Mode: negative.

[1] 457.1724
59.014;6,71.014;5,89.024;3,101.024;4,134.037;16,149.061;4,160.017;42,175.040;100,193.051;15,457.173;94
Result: Likely formula C21H30O11 ([M-H]-, ion C21H29O11-). Energy setting: 27.5.
Peak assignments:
  m/z 59.014 C2H3O2-
  m/z 71.014 C3H3O2-
  m/z 134.037 C8H6O2-•
  m/z 175.040 C10H7O3-
  m/z 193.051 C10H9O4-
  m/z 457.173 precursor

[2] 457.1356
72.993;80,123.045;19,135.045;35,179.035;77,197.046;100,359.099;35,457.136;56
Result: Likely formula C20H26O12 ([M-H]-, ion C20H25O12-). Energy setting: 27.5.
Peak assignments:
  m/z 72.993 C2HO3-
  m/z 123.045 C7H7O2-
  m/z 135.045 C8H7O2-
  m/z 179.035 C9H7O4-
  m/z 197.046 C9H9O5-
  m/z 359.099 C15H19O10- loss of C5H6O2
  m/z 457.136 precursor

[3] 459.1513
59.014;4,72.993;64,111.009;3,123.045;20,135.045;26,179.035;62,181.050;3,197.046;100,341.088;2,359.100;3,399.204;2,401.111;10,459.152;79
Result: The ion is C20H27O12-. Energy setting: 27.5.
Peak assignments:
  m/z 72.993 C2HO3-
  m/z 123.045 C7H7O2-
  m/z 135.045 C8H7O2-
  m/z 179.035 C9H7O4-
  m/z 197.046 C9H9O5-
  m/z 401.111 C17H21O11- loss of C3H6O
  m/z 459.152 precursor

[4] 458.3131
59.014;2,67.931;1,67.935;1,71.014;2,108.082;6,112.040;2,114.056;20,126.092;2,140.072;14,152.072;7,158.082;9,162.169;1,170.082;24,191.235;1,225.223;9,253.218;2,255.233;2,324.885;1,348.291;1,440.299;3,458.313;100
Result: Ion formula probably C24H44NO7-. Energy setting: 27.5.
Peak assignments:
  m/z 59.014 C2H3O2-
  m/z 71.014 C3H3O2-
  m/z 108.082 C7H10N-
  m/z 112.040 C5H6NO2-
  m/z 114.056 C5H8NO2-
  m/z 126.092 C7H12NO-
  m/z 140.072 C7H10NO2-
  m/z 152.072 C8H10NO2-
  m/z 158.082 C7H12NO3-
  m/z 170.082 C8H12NO3-
  m/z 225.223 C15H29O-
  m/z 253.218 C16H29O2-
  m/z 255.233 C16H31O2-
  m/z 348.291 C22H38NO2- loss of C2H6O5
  m/z 458.313 precursor

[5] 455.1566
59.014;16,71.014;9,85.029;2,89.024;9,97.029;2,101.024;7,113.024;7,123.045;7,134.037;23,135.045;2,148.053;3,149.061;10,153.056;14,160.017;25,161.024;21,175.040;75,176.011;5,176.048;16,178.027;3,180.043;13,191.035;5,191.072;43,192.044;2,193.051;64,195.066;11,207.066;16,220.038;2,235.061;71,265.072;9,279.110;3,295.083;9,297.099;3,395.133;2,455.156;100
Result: Likely formula C21H28O11 ([M-H]-, ion C21H27O11-). Energy setting: 27.5.
Peak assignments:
  m/z 59.014 C2H3O2-
  m/z 71.014 C3H3O2-
  m/z 89.024 C3H5O3-
  m/z 101.024 C4H5O3-
  m/z 113.024 C5H5O3-
  m/z 123.045 C7H7O2-
  m/z 134.037 C8H6O2-•
  m/z 149.061 C9H9O2-
  m/z 153.056 C8H9O3-
  m/z 161.024 C9H5O3-
  m/z 175.040 C10H7O3-
  m/z 176.048 C10H8O3-•
  m/z 180.043 C9H8O4-•
  m/z 191.035 C10H7O4-
  m/z 191.072 C11H11O3-
  m/z 193.051 C10H9O4-
  m/z 195.066 C10H11O4-
  m/z 207.066 C11H11O4-
  m/z 235.061 C12H11O5-
  m/z 265.072 C13H13O6- loss of C8H14O5
  m/z 295.083 C14H15O7- loss of C7H12O4
  m/z 455.156 precursor

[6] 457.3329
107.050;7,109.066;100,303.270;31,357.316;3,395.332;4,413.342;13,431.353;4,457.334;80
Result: The ion is C29H45O4-. Energy setting: 27.5.
Peak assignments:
  m/z 107.050 C7H7O-
  m/z 109.066 C7H9O-
  m/z 303.270 C21H35O- loss of C8H10O3
  m/z 395.332 C28H43O- loss of CH2O3
  m/z 413.342 C28H45O2- loss of CO2
  m/z 457.334 precursor

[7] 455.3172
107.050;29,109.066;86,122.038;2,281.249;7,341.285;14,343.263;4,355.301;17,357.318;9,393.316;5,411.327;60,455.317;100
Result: Likely formula C29H44O4 ([M-H]-, ion C29H43O4-). Class: Steroids and steroid derivatives. Energy setting: 27.5.
Peak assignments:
  m/z 107.050 C7H7O-
  m/z 109.066 C7H9O-
  m/z 281.249 C18H33O2- loss of C11H10O2
  m/z 341.285 C24H37O- loss of C5H6O3
  m/z 343.263 C23H35O2- loss of C6H8O2
  m/z 355.301 C25H39O- loss of C4H4O3
  m/z 357.318 C25H41O- loss of C4H2O3
  m/z 393.316 C28H41O- loss of CH2O3
  m/z 411.327 C28H43O2- loss of CO2
  m/z 455.317 precursor

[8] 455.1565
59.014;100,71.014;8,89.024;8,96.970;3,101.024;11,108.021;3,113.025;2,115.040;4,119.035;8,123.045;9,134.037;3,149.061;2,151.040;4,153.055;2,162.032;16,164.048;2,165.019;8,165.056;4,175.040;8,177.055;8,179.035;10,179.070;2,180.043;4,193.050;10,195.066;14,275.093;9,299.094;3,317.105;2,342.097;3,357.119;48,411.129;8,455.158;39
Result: Likely formula C21H28O11 ([M-H]-, ion C21H27O11-). Energy setting: 27.5.
Peak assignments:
  m/z 59.014 C2H3O2-
  m/z 71.014 C3H3O2-
  m/z 89.024 C3H5O3-
  m/z 101.024 C4H5O3-
  m/z 119.035 C4H7O4-
  m/z 123.045 C7H7O2-
  m/z 162.032 C9H6O3-•
  m/z 165.019 C8H5O4-
  m/z 175.040 C10H7O3-
  m/z 177.055 C10H9O3-
  m/z 179.035 C9H7O4-
  m/z 193.050 C10H9O4-
  m/z 195.066 C10H11O4-
  m/z 275.093 C15H15O5- loss of C6H12O6
  m/z 357.119 C16H21O9- loss of C5H6O2
  m/z 411.129 C19H23O10- loss of C2H4O
  m/z 455.158 precursor

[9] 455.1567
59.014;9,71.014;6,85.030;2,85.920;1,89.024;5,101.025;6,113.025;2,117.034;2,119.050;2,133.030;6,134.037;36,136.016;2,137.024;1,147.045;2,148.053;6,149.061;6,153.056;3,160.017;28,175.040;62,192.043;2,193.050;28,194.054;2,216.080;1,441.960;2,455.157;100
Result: Likely formula C21H28O11 ([M-H]-, ion C21H27O11-). Energy setting: 27.5.
Peak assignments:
  m/z 59.014 C2H3O2-
  m/z 71.014 C3H3O2-
  m/z 89.024 C3H5O3-
  m/z 101.025 C4H5O3-
  m/z 133.030 C8H5O2-
  m/z 134.037 C8H6O2-•
  m/z 149.061 C9H9O2-
  m/z 153.056 C8H9O3-
  m/z 175.040 C10H7O3-
  m/z 193.050 C10H9O4-
  m/z 455.157 precursor

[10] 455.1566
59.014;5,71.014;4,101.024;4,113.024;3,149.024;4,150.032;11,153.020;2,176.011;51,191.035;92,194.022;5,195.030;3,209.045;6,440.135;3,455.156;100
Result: Likely formula C21H28O11 ([M-H]-, ion C21H27O11-). Class: Fatty Acyls. Energy setting: 27.5.
Peak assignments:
  m/z 59.014 C2H3O2-
  m/z 71.014 C3H3O2-
  m/z 101.024 C4H5O3-
  m/z 149.024 C8H5O3-
  m/z 150.032 C8H6O3-•
  m/z 191.035 C10H7O4-
  m/z 209.045 C10H9O5-
  m/z 455.156 precursor

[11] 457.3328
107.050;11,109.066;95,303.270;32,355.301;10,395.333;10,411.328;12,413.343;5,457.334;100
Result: The ion is C29H45O4-. Energy setting: 27.5.
Peak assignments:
  m/z 107.050 C7H7O-
  m/z 109.066 C7H9O-
  m/z 303.270 C21H35O- loss of C8H10O3
  m/z 355.301 C25H39O- loss of C4H6O3
  m/z 395.333 C28H43O- loss of CH2O3
  m/z 411.328 C28H43O2- loss of CH2O2
  m/z 413.343 C28H45O2- loss of CO2
  m/z 457.334 precursor

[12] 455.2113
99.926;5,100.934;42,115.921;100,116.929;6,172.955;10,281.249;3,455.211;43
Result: No annotation. Energy setting: 27.5.

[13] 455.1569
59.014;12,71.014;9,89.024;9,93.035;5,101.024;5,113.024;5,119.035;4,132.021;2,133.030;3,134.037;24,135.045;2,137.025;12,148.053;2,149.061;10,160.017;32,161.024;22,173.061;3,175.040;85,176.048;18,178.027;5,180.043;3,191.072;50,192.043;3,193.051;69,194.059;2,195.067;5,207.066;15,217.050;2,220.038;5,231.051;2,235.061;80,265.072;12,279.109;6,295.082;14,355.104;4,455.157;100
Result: Likely formula C21H28O11 ([M-H]-, ion C21H27O11-). Energy setting: 27.5.
Peak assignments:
  m/z 59.014 C2H3O2-
  m/z 71.014 C3H3O2-
  m/z 89.024 C3H5O3-
  m/z 93.035 C6H5O-
  m/z 101.024 C4H5O3-
  m/z 113.024 C5H5O3-
  m/z 119.035 C4H7O4-
  m/z 134.037 C8H6O2-•
  m/z 137.025 C7H5O3-
  m/z 149.061 C9H9O2-
  m/z 161.024 C9H5O3-
  m/z 175.040 C10H7O3-
  m/z 176.048 C10H8O3-•
  m/z 191.072 C11H11O3-
  m/z 193.051 C10H9O4-
  m/z 195.067 C10H11O4-
  m/z 207.066 C11H11O4-
  m/z 235.061 C12H11O5-
  m/z 265.072 C13H13O6- loss of C8H14O5
  m/z 279.109 C11H19O8- loss of C10H8O3
  m/z 295.082 C14H15O7- loss of C7H12O4
  m/z 355.104 C16H19O9- loss of C5H8O2
  m/z 455.157 precursor

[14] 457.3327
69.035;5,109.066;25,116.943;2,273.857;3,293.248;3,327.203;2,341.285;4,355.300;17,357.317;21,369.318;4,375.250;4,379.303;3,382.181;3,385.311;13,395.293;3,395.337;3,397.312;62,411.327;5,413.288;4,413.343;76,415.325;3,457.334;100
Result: The ion is C29H45O4-. Class: Steroids and steroid derivatives. Energy setting: 27.5.
Peak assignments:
  m/z 69.035 C4H5O-
  m/z 109.066 C7H9O-
  m/z 341.285 C24H37O- loss of C5H8O3
  m/z 355.300 C25H39O- loss of C4H6O3
  m/z 357.317 C25H41O- loss of C4H4O3
  m/z 369.318 C26H41O- loss of C3H4O3
  m/z 385.311 C26H41O2- loss of C3H4O2
  m/z 397.312 C27H41O2- loss of C2H4O2
  m/z 411.327 C28H43O2- loss of CH2O2
  m/z 413.343 C28H45O2- loss of CO2
  m/z 457.334 precursor

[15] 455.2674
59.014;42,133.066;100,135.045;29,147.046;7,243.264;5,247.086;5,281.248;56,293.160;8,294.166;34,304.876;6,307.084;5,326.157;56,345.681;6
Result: Not annotated. Energy setting: 27.5.

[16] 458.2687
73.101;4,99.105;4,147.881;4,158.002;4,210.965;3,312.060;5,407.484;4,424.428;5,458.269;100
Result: Not annotated. Energy setting: 27.5.

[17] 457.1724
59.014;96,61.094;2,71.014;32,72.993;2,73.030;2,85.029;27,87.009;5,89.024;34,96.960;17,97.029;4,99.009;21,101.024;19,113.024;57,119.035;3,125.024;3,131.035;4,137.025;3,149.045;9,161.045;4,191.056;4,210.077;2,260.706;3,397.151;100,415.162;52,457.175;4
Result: The ion is C21H29O11-. Class: Organooxygen compounds. Energy setting: 27.5.
Peak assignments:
  m/z 59.014 C2H3O2-
  m/z 71.014 C3H3O2-
  m/z 85.029 C4H5O2-
  m/z 87.009 C3H3O3-
  m/z 89.024 C3H5O3-
  m/z 97.029 C5H5O2-
  m/z 99.009 C4H3O3-
  m/z 101.024 C4H5O3-
  m/z 113.024 C5H5O3-
  m/z 149.045 C5H9O5-
  m/z 161.045 C6H9O5-
  m/z 397.151 C19H25O9- loss of C2H4O2
  m/z 415.162 C19H27O10- loss of C2H2O
  m/z 457.175 precursor

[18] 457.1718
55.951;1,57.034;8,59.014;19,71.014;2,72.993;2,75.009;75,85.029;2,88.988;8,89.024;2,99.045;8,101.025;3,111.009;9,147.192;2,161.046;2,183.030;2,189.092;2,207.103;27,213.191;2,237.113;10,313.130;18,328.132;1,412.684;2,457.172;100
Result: Ion formula probably C21H29O11-. Energy setting: 27.5.
Peak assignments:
  m/z 57.034 C3H5O-
  m/z 59.014 C2H3O2-
  m/z 75.009 C2H3O3-
  m/z 88.988 C2HO4-
  m/z 99.045 C5H7O2-
  m/z 101.025 C4H5O3-
  m/z 111.009 C5H3O3-
  m/z 207.103 C12H15O3-
  m/z 237.113 C13H17O4-
  m/z 313.130 C15H21O7- loss of C6H8O4
  m/z 457.172 precursor

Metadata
Species named by the depositors: Coptis chinensis
Acquired on: Q Exactive
Data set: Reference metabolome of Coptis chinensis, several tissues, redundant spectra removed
